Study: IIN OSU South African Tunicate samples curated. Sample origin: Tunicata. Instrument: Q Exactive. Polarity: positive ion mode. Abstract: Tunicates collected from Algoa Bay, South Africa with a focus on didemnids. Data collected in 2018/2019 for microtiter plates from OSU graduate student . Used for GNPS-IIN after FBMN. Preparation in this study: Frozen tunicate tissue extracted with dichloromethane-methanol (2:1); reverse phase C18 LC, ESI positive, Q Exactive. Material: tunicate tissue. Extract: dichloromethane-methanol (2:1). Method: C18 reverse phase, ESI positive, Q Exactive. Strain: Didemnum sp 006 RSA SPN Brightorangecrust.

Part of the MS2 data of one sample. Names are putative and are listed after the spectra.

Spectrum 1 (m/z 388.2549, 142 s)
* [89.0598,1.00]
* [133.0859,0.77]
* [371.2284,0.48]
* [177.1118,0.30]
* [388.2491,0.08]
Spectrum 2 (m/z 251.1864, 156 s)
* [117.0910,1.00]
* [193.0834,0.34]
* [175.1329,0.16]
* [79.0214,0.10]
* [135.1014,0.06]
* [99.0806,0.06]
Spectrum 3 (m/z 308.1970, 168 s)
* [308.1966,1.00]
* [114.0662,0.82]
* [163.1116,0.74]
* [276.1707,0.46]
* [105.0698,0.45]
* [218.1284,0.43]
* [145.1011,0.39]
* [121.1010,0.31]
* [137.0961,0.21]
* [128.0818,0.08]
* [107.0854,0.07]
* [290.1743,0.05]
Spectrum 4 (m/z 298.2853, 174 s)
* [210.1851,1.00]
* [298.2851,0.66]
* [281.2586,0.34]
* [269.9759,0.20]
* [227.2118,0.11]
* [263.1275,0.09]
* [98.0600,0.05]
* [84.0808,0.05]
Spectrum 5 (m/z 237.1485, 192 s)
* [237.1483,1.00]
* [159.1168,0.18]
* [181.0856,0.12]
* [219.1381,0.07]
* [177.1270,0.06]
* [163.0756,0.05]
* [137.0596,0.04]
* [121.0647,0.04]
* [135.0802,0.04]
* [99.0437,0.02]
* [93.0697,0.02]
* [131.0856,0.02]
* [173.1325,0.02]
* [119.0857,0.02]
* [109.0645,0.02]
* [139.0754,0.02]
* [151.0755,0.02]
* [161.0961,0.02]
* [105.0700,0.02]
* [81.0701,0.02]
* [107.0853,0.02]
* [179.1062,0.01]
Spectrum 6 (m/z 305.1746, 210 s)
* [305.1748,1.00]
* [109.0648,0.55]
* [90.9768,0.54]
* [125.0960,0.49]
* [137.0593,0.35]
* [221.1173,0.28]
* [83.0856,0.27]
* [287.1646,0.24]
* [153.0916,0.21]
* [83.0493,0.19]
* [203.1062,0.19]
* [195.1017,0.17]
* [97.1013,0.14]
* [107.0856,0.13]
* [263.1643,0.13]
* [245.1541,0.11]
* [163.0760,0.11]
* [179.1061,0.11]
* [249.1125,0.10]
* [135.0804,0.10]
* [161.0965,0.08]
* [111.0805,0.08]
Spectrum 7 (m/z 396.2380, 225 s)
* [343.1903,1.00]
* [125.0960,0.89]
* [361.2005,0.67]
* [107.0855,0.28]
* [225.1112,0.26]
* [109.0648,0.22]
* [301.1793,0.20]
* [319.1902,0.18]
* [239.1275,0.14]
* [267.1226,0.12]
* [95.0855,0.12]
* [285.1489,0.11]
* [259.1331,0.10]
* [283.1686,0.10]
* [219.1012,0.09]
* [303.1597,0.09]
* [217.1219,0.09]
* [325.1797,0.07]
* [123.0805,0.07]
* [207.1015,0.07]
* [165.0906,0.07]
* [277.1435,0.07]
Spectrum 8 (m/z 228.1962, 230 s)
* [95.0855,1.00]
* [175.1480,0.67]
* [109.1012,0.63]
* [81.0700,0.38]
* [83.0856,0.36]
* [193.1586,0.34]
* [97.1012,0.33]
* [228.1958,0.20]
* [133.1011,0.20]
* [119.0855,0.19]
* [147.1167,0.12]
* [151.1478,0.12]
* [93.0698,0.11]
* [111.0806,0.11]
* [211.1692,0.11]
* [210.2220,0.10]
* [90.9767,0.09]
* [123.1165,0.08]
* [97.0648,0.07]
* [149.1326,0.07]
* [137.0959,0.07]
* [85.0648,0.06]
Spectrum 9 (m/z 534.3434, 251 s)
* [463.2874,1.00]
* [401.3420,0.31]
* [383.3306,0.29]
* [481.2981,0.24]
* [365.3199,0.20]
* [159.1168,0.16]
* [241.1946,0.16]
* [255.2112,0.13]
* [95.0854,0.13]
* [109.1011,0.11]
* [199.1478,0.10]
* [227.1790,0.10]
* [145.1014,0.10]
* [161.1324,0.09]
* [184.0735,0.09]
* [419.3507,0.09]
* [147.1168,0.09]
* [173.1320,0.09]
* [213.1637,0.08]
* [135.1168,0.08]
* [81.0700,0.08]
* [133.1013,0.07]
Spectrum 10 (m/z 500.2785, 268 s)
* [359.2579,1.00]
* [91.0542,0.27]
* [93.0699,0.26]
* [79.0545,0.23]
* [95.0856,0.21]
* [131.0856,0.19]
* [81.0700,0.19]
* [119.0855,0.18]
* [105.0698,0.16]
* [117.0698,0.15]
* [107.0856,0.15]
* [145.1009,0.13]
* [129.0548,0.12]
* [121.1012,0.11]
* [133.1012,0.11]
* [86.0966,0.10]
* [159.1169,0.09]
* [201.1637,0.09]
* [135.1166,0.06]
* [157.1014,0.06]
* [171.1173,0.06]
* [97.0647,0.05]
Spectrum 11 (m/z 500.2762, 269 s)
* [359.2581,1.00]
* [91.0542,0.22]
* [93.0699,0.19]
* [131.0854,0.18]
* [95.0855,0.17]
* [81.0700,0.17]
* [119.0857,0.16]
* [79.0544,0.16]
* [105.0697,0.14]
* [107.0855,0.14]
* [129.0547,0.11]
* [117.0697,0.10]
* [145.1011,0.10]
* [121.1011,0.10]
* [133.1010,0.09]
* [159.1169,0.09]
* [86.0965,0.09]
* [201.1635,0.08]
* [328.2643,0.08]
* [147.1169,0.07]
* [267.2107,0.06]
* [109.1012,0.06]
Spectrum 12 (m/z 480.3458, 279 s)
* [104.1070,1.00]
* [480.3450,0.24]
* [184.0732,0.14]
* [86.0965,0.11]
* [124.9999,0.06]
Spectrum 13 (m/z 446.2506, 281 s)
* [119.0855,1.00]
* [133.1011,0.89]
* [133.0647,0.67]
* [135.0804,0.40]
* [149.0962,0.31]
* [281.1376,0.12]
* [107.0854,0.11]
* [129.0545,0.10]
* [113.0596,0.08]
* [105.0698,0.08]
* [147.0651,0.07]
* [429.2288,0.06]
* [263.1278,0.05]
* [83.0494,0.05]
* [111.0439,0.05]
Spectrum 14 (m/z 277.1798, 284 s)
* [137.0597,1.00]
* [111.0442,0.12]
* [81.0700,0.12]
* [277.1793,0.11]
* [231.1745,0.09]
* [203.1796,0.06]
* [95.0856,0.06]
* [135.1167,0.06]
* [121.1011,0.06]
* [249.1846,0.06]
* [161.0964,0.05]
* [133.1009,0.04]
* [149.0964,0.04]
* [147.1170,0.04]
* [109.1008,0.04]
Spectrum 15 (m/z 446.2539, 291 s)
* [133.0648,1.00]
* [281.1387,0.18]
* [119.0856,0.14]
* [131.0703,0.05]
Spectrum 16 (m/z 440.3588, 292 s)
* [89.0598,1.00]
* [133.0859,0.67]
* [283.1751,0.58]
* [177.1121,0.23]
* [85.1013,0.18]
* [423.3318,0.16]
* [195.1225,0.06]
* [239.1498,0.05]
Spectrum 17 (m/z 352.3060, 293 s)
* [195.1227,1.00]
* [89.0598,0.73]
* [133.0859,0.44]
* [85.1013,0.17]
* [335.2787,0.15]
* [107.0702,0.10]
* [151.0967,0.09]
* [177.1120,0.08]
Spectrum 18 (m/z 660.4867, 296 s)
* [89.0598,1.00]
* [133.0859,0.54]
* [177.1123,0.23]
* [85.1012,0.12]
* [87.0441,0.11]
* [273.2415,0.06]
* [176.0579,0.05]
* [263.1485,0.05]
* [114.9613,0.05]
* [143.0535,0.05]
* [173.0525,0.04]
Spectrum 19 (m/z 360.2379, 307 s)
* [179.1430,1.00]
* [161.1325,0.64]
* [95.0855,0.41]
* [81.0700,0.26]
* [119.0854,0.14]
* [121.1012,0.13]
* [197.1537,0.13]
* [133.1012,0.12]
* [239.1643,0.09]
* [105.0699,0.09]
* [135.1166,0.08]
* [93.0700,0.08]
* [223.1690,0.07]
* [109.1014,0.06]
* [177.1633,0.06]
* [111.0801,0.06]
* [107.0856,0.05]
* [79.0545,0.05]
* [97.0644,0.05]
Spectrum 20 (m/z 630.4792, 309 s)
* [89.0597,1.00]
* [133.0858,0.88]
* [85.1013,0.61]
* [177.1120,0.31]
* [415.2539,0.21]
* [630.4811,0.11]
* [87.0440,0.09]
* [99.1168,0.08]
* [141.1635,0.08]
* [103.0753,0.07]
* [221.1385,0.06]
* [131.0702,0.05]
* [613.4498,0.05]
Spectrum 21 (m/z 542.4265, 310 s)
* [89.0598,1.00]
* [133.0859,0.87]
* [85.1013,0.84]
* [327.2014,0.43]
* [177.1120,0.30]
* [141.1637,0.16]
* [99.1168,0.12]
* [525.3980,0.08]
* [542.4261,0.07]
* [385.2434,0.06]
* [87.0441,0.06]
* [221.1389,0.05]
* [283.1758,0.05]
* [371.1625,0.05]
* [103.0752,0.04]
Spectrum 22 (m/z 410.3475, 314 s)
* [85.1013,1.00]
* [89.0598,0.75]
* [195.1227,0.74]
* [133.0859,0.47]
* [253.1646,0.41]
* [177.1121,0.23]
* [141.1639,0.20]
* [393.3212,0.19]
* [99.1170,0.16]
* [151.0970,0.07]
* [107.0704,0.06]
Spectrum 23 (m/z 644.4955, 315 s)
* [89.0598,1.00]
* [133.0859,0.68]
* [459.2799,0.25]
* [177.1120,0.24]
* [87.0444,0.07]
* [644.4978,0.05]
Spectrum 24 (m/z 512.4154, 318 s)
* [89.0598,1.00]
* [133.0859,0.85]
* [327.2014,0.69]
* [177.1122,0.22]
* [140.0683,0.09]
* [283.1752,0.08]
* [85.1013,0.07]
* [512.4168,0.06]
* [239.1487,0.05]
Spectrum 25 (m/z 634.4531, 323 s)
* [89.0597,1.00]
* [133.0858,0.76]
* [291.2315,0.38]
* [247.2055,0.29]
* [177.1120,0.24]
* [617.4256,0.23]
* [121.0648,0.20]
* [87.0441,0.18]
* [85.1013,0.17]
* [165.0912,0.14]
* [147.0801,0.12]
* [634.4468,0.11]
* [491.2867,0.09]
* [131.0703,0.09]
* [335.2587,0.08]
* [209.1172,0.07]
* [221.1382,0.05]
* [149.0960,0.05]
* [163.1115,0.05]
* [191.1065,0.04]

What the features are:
1 (388.2549): Best structure, with high confidence: Octaethylene glycol, OCCOCCOCCOCCOCCOCCOCCOCCO (C16H34O9, [M+NH4]+). Likely class: Organooxygen compounds. Estimated probability 0.91.
Candidates for C16H34O9 [M+NH4]+, with the chance of each: Octaethylene glycol, OCCOCCOCCOCCOCCOCCOCCOCCO: 0.91; other: 0.09
Peak formulas, by exact mass: 89.0598 = C4H9O2+ (piece *CCOCCO); 133.0859 = C6H13O3+ (piece *CCOCCOCCO); 177.1118 = C8H17O4+ (piece *CCOCCOCCOCCO); 371.2284 = C16H35O9+ (loss of NH3)
2 (251.1864): C12H27O5+; most likely C12H26O5 as [M+H]+. No structure assigned. Likely class: Organooxygen compounds. Estimated probability 0.98.
Candidates for C12H26O5 [M+H]+, with the chance of each: Tetrapropylene glycol, CC(O)COC(C)COC(C)COC(C)CO: 0.45; CC(O)COC(C)COCC(C)OCC(C)O: 0.08; CC(O)COCC(C)OC(C)COCC(C)O: 0.07; 1-[2-[2-(2-hydroxypropoxy)propoxy]propoxy]propan-2-ol, CC(O)COCC(C)OCC(C)OCC(C)O: 0.05; CC(CO)OC(C)COCC(C)OC(C)CO (in silico): 0.03; other: 0.32
Peak formulas, by exact mass: 99.0806 = C6H11O+; 117.0910 = C6H13O2+; 135.1014 = C6H15O3+; 175.1329 = C9H19O3+ (loss of C3H8O2)
3 (308.1970): Ion formula probably C16H26N3O3+. Estimated probability 0.67.
Peak formulas, by exact mass: 105.0698 = C8H9+; 107.0854 = C8H11+; 114.0662 = C4H8N3O+; 121.1010 = C9H13+; 128.0818 = C5H10N3O+; 137.0961 = C9H13O+; 145.1011 = C11H13+; 163.1116 = C11H15O+; 218.1284 = C12H16N3O+ (loss of C4H10O2); 276.1707 = C15H22N3O2+ (loss of CH4O); 308.1966 = C16H26N3O3+ precursor
4 (298.2853): C17H36N3O+; most likely C17H35N3O as [M+H]+. No structure assigned. Estimated probability 0.90.
Peak formulas, by exact mass: 84.0808 = C5H10N+; 98.0600 = C5H8NO+; 210.1851 = C13H24NO+ (loss of C4H12N2); 227.2118 = C13H27N2O+ (loss of C4H9N); 281.2586 = C17H33N2O+ (loss of NH3); 298.2851 = C17H36N3O+ precursor
5 (237.1485): Ion formula C14H21O3+; adduct and structure open. Estimated probability 1.00.
Peak formulas, by exact mass: 81.0701 = C6H9+; 93.0697 = C7H9+; 99.0437 = C5H7O2+; 105.0700 = C8H9+; 107.0853 = C8H11+; 109.0645 = C7H9O+; 119.0857 = C9H11+; 121.0647 = C8H9O+; 131.0856 = C10H11+; 135.0802 = C9H11O+; 137.0596 = C8H9O2+; 139.0754 = C8H11O2+ (loss of C6H10O); 151.0755 = C9H11O2+ (loss of C5H10O); 159.1168 = C12H15+ (loss of C2H6O3); 161.0961 = C11H13O+ (loss of C3H8O2); 163.0756 = C10H11O2+ (loss of C4H10O); 173.1325 = C13H17+ (loss of CH2O2 + H2O); 177.1270 = C12H17O+ (loss of C2H4O2); 179.1062 = C11H15O2+ (loss of C3H6O); 181.0856 = C10H13O3+ (loss of C4H8); 219.1381 = C14H19O2+ (loss of H2O); 237.1483 = C14H21O3+ precursor
6 (305.1746): Ion formula C18H25O4+; adduct and structure open.
Peak formulas, by exact mass: 83.0493 = C5H7O+; 83.0856 = C6H11+; 97.1013 = C7H13+; 107.0856 = C8H11+; 109.0648 = C7H9O+; 111.0805 = C7H11O+; 125.0960 = C8H13O+; 135.0804 = C9H11O+; 137.0593 = C8H9O2+; 153.0916 = C9H13O2+; 161.0965 = C11H13O+; 163.0760 = C10H11O2+; 179.1061 = C11H15O2+; 195.1017 = C11H15O3+; 203.1062 = C13H15O2+; 221.1173 = C13H17O3+ (loss of C5H8O); 245.1541 = C16H21O2+ (loss of C2H4O2); 249.1125 = C14H17O4+ (loss of C4H8); 263.1643 = C16H23O3+ (loss of C2H2O); 287.1646 = C18H23O3+ (loss of H2O); 305.1748 = C18H25O4+ precursor
7 (396.2380): C21H34NO6+; most likely C21H30O6 as [M+NH4]+. No structure assigned. Estimated probability 0.98.
Peak formulas, by exact mass: 95.0855 = C7H11+; 107.0855 = C8H11+; 109.0648 = C7H9O+; 123.0805 = C8H11O+; 125.0960 = C8H13O+; 165.0906 = C10H13O2+; 207.1015 = C12H15O3+; 217.1219 = C14H17O2+; 219.1012 = C13H15O3+; 225.1112 = C12H17O4+; 239.1275 = C13H19O4+; 267.1226 = C14H19O5+; 277.1435 = C16H21O4+; 283.1686 = C19H23O2+; 285.1489 = C18H21O3+; 301.1793 = C19H25O3+ (loss of C2H9NO3); 303.1597 = C18H23O4+ (loss of C3H11NO2); 319.1902 = C19H27O4+ (loss of C2H7NO2); 325.1797 = C21H25O3+ (loss of H9NO3); 343.1903 = C21H27O4+ (loss of 2 H2O + NH3); 361.2005 = C21H29O5+ (loss of H2O + NH3)
8 (228.1962): Ion formula C13H26NO2+; adduct and structure open. Likely class: Fatty Acyls. Estimated probability 1.00.
Peak formulas, by exact mass: 81.0700 = C6H9+; 83.0856 = C6H11+; 85.0648 = C5H9O+; 93.0698 = C7H9+; 95.0855 = C7H11+; 97.0648 = C6H9O+; 97.1012 = C7H13+; 109.1012 = C8H13+; 111.0806 = C7H11O+; 119.0855 = C9H11+; 123.1165 = C9H15+; 133.1011 = C10H13+ (loss of C3H13NO2); 147.1167 = C11H15+ (loss of C2H11NO2); 149.1326 = C11H17+ (loss of C2H9NO2); 151.1478 = C11H19+ (loss of C2H7NO2); 175.1480 = C13H19+ (loss of 2 H2O + NH3); 193.1586 = C13H21O+ (loss of H2O + NH3); 211.1692 = C13H23O2+ (loss of NH3); 228.1958 = C13H26NO2+ precursor
9 (534.3434): C27H52NO7S+; most likely C27H48O7S as [M+NH4]+. No structure assigned. Likely class: Steroids and steroid derivatives.
Candidates for C27H48O7S [M+NH4]+, with the chance of each: CC(CCCC(C)C1CCC2C3C(O)CC4CC(O)CCC4(C)C3CC(O)C12C)COS(=O)(=O)O (in silico): 0.13; other: 0.87
Peak formulas, by exact mass: 81.0700 = C6H9+; 95.0854 = C7H11+; 109.1011 = C8H13+; 133.1013 = C10H13+; 135.1168 = C10H15+; 145.1014 = C11H13+; 147.1168 = C11H15+; 159.1168 = C12H15+; 161.1324 = C12H17+; 173.1320 = C13H17+; 199.1478 = C15H19+; 213.1637 = C16H21+; 227.1790 = C17H23+; 241.1946 = C18H25+; 255.2112 = C19H27+; 463.2874 = C27H43O4S+ (loss of H9NO3); 481.2981 = C27H45O5S+ (loss of 2 H2O + NH3)
10 (500.2785): Lipid: LPE 20:5 (C25H42NO7P, [M+H]+).
Peak formulas, by exact mass: 79.0545 = C6H7+; 81.0700 = C6H9+; 91.0542 = C7H7+; 93.0699 = C7H9+; 95.0856 = C7H11+; 97.0647 = C6H9O+; 105.0698 = C8H9+; 107.0856 = C8H11+; 117.0698 = C9H9+; 119.0855 = C9H11+; 121.1012 = C9H13+; 129.0548 = C6H9O3+; 131.0856 = C10H11+; 133.1012 = C10H13+; 135.1166 = C10H15+; 145.1009 = C11H13+; 157.1014 = C12H13+; 159.1169 = C12H15+; 171.1173 = C13H15+; 201.1637 = C15H21+; 359.2579 = C23H35O3+
11 (500.2762): Lipid: LPE 20:5 (C25H42NO7P, [M+H]+). The chain is known only by its carbons and double bonds.
Peak formulas, by exact mass: 79.0544 = C6H7+; 81.0700 = C6H9+; 91.0542 = C7H7+; 93.0699 = C7H9+; 95.0855 = C7H11+; 105.0697 = C8H9+; 107.0855 = C8H11+; 109.1012 = C8H13+; 117.0697 = C9H9+; 119.0857 = C9H11+; 121.1011 = C9H13+; 129.0547 = C6H9O3+; 131.0854 = C10H11+; 133.1010 = C10H13+; 145.1011 = C11H13+; 147.1169 = C11H15+; 159.1169 = C12H15+; 201.1635 = C15H21+; 267.2107 = C20H27+; 328.2643 = C22H34NO+; 359.2581 = C23H35O3+
12 (480.3458): Ion formula C24H51NO6P+; adduct and structure open. Likely class: Glycerophospholipids. Estimated probability 1.00.
Peak formulas, by exact mass: 86.0965 = C5H12N+; 104.1070 = C5H14NO+; 124.9999 = C2H6O4P+; 184.0732 = C5H15NO4P+; 480.3450 = C24H51NO6P+ precursor
13 (446.2506): C25H36NO6+; most likely C25H32O6 as [M+NH4]+. No structure assigned.
Candidates for C25H32O6 [M+NH4]+, with the chance of each: Cc1ccc(C2OC3COC(c4ccc(C(C)C)cc4)OC3C(C(O)CO)O2)cc1C: 0.19; Cc1ccc(C2OCC3OC(c4ccc(C(C)C)cc4)OC(C(O)CO)C3O2)cc1C: 0.10; Cc1ccc(C2OC(C(O)CO)C3OC(c4ccc(C)c(C)c4)OC(C)C3O2)cc1C: 0.05; other: 0.66
Peak formulas, by exact mass: 83.0494 = C5H7O+; 105.0698 = C8H9+; 107.0854 = C8H11+; 111.0439 = C6H7O2+; 113.0596 = C6H9O2+; 119.0855 = C9H11+; 129.0545 = C6H9O3+; 133.0647 = C9H9O+; 133.1011 = C10H13+; 135.0804 = C9H11O+; 147.0651 = C6H11O4+; 149.0962 = C10H13O+; 263.1278 = C15H19O4+; 281.1376 = C15H21O5+; 429.2288 = C25H33O6+ (loss of NH3)
14 (277.1798): Ion formula C17H25O3+; adduct and structure open.
Peak formulas, by exact mass: 81.0700 = C6H9+; 95.0856 = C7H11+; 109.1008 = C8H13+; 111.0442 = C6H7O2+; 121.1011 = C9H13+; 133.1009 = C10H13+; 135.1167 = C10H15+; 137.0597 = C8H9O2+; 147.1170 = C11H15+; 149.0964 = C10H13O+; 161.0964 = C11H13O+; 203.1796 = C15H23+ (loss of C2H2O3); 231.1745 = C16H23O+ (loss of CH2O2); 249.1846 = C16H25O2+ (loss of CO); 277.1793 = C17H25O3+ precursor
15 (446.2539): C25H36NO6+; most likely C25H32O6 as [M+NH4]+. No structure assigned. Estimated probability 0.93.
Candidates for C25H32O6 [M+NH4]+, with the chance of each: Cc1ccc(C2OC3COC(c4ccc(C(C)C)cc4)OC3C(C(O)CO)O2)cc1C: 0.18; Cc1ccc(C2OCC3OC(c4ccc(C(C)C)cc4)OC(C(O)CO)C3O2)cc1C: 0.10; Cc1ccc(C2OC(C(O)CO)C3OC(c4ccc(C)c(C)c4)OC(C)C3O2)cc1C: 0.05; other: 0.67
Peak formulas, by exact mass: 119.0856 = C9H11+; 131.0703 = C6H11O3+; 133.0648 = C9H9O+; 281.1387 = C15H21O5+
16 (440.3588): C22H50NO7+; most likely C22H46O7 as [M+NH4]+. No structure assigned. Likely class: Organooxygen compounds.
Candidates for C22H46O7 [M+NH4]+, with the chance of each: CCCCCCCCCCOCCOCCOCCOCCOCCOCCO: 0.45; CC(C)CCCCCCCOCCOCCOCCOCCOCCOCCO: 0.06; other: 0.49
Peak formulas, by exact mass: 85.1013 = C6H13+; 89.0598 = C4H9O2+; 133.0859 = C6H13O3+; 177.1121 = C8H17O4+; 195.1225 = C8H19O5+; 239.1498 = C10H23O6+; 283.1751 = C12H27O7+; 423.3318 = C22H47O7+ (loss of NH3)
17 (352.3060): C18H42NO5+; most likely C18H38O5 as [M+NH4]+. No structure assigned. Likely class: Organooxygen compounds. Estimated probability 0.98.
Candidates for C18H38O5 [M+NH4]+, with the chance of each: 2-[2-[2-(2-decoxyethoxy)ethoxy]ethoxy]ethanol, CCCCCCCCCCOCCOCCOCCOCCO: 0.37; 2-[2-[2-[2-(8-methylnonoxy)ethoxy]ethoxy]ethoxy]ethanol, CC(C)CCCCCCCOCCOCCOCCOCCO: 0.05; other: 0.58
Peak formulas, by exact mass: 85.1013 = C6H13+; 107.0702 = C4H11O3+; 151.0967 = C6H15O4+; 195.1227 = C8H19O5+; 335.2787 = C18H39O5+ (loss of NH3)
18 (660.4867): C32H70NO12+; most likely C32H66O12 as [M+NH4]+. No structure assigned. Likely class: Organooxygen compounds.
Candidates for C32H66O12 [M+NH4]+, with the chance of each: CCCCCCCCCCOCCOCCOCCOCCOCCOCCOCCOCCOCCOCCOCCO: 0.47; other: 0.53
Peak formulas, by exact mass: 85.1012 = C6H13+; 87.0441 = C4H7O2+; 89.0598 = C4H9O2+; 133.0859 = C6H13O3+; 177.1123 = C8H17O4+; 263.1485 = C12H23O6+; 273.2415 = C16H33O3+
19 (360.2379): C18H34NO6+; most likely C18H30O6 as [M+NH4]+. No structure assigned. Estimated probability 0.91.
Peak formulas, by exact mass: 79.0545 = C6H7+; 81.0700 = C6H9+; 93.0700 = C7H9+; 95.0855 = C7H11+; 97.0644 = C6H9O+; 105.0699 = C8H9+; 107.0856 = C8H11+; 109.1014 = C8H13+; 111.0801 = C7H11O+; 119.0854 = C9H11+; 121.1012 = C9H13+; 133.1012 = C10H13+; 135.1166 = C10H15+; 161.1325 = C12H17+; 177.1633 = C13H21+; 179.1430 = C12H19O+; 197.1537 = C12H21O2+; 223.1690 = C14H23O2+; 239.1643 = C14H23O3+
20 (630.4792): Level 3: related to the [M+NH4]+ ion of Polidocanol, CCCCCCCCCCCCOCCOCCOCCOCCOCCOCCOCCOCCOCCO, with +CH2O (+30.0106 Da). 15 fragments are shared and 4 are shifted. That gives C31H64O11 ([M+NH4]+). The link is tentative.
Peak formulas, by exact mass: 85.1013 = C6H13+; 87.0440 = C4H7O2+; 89.0597 = C4H9O2+; 99.1168 = C7H15+; 103.0753 = C5H11O2+; 131.0702 = C6H11O3+; 133.0858 = C6H13O3+; 177.1120 = C8H17O4+; 221.1385 = C10H21O5+; 415.2539 = C18H39O10+; 613.4498 = C31H65O11+ (loss of NH3); 630.4811 = C31H68NO11+ precursor
21 (542.4265): C27H60NO9+; most likely C27H56O9 as [M+NH4]+. No structure assigned. Likely class: Organooxygen compounds. Estimated probability 0.95.
Peak formulas, by exact mass: 85.1013 = C6H13+; 87.0441 = C4H7O2+; 89.0598 = C4H9O2+; 99.1168 = C7H15+; 103.0752 = C5H11O2+; 133.0859 = C6H13O3+; 141.1637 = C10H21+; 177.1120 = C8H17O4+; 221.1389 = C10H21O5+; 283.1758 = C12H27O7+; 327.2014 = C14H31O8+; 385.2434 = C17H37O9+; 525.3980 = C27H57O9+ (loss of NH3); 542.4261 = C27H60NO9+ precursor
22 (410.3475): C21H48NO6+; most likely C21H44O6 as [M+NH4]+. No structure assigned. Likely class: Organooxygen compounds.
Candidates for C21H44O6 [M+NH4]+, with the chance of each: 2-[2-[2-[2-(2-undecoxyethoxy)ethoxy]ethoxy]ethoxy]ethanol, CCCCCCCCCCCOCCOCCOCCOCCOCCO: 0.11; CCCCCCCCCCOCC(C)OCCOCCOCCOCCO (in silico): 0.06; CCCCCCCCCCOCCCOCCOCCOCCOCCO (in silico): 0.05; other: 0.78
Peak formulas, by exact mass: 85.1013 = C6H13+; 99.1170 = C7H15+; 107.0704 = C4H11O3+; 141.1639 = C10H21+; 151.0970 = C6H15O4+; 195.1227 = C8H19O5+; 253.1646 = C11H25O6+; 393.3212 = C21H45O6+ (loss of NH3)
23 (644.4955): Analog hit: Polidocanol | CCCCCCCCCCCCOCCOCCOCCOCCOCCOCCOCCOCCOCCO | [M+NH4]+ | delta +44.0262 | +C2H4O. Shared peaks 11, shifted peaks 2. Formula C32H66O11, [M+NH4]+. The link is tentative.
Peak formulas, by exact mass: 87.0444 = C4H7O2+; 89.0598 = C4H9O2+; 133.0859 = C6H13O3+; 177.1120 = C8H17O4+; 459.2799 = C20H43O11+; 644.4978 = C32H70NO11+ precursor
24 (512.4154): C26H58NO8+; most likely C26H54O8 as [M+NH4]+. No structure assigned. Likely class: Organooxygen compounds.
Candidates for C26H54O8 [M+NH4]+, with the chance of each: Dodecylheptaglycol, CCCCCCCCCCCCOCCOCCOCCOCCOCCOCCOCCO: 0.30; CCCCCCCCCCC(C)OCCOCCOCCOCCOCCOCCOCCO (in silico): 0.05; other: 0.65
Peak formulas, by exact mass: 85.1013 = C6H13+; 89.0598 = C4H9O2+; 133.0859 = C6H13O3+; 177.1122 = C8H17O4+; 239.1487 = C10H23O6+; 283.1752 = C12H27O7+; 327.2014 = C14H31O8+; 512.4168 = C26H58NO8+ precursor
25 (634.4531): Neutral formula C33H60O10 ([M+NH4]+); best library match Nonoxynol-9, SMILES CCCCCCCCCc1ccc(OCCOCCOCCOCCOCCOCCOCCOCCOCCO)cc1. (Benzenoids > Phenol ethers).
Peak formulas, by exact mass: 85.1013 = C6H13+ (piece *CCCCCC); 87.0441 = C4H7O2+; 89.0597 = C4H9O2+ (piece *CCOCCO); 121.0648 = C8H9O+; 131.0703 = C6H11O3+; 133.0858 = C6H13O3+ (piece *CCOCCOCCO); 147.0801 = C10H11O+; 149.0960 = C10H13O+; 163.1115 = C11H15O+; 165.0912 = C10H13O2+; 177.1120 = C8H17O4+ (piece *CCOCCOCCOCCO); 191.1065 = C12H15O2+; 209.1172 = C12H17O3+; 221.1382 = C10H21O5+ (piece *CCOCCOCCOCCOCCO); 247.2055 = C17H27O+ (piece *CCOc1ccc(CCCCCCCCC)cc1); 291.2315 = C19H31O2+ (piece *CCOCCOc1ccc(CCCCCCCCC)cc1); 335.2587 = C21H35O3+ (piece *CCOCCOCCOc1ccc(CCCCCCCCC)cc1); 491.2867 = C24H43O10+ (piece *c1ccc(OCCOCCOCCOCCOCCOCCOCCOCCOCCO)cc1); 617.4256 = C33H61O10+ (loss of NH3); 634.4468 = C33H64NO10+ precursor
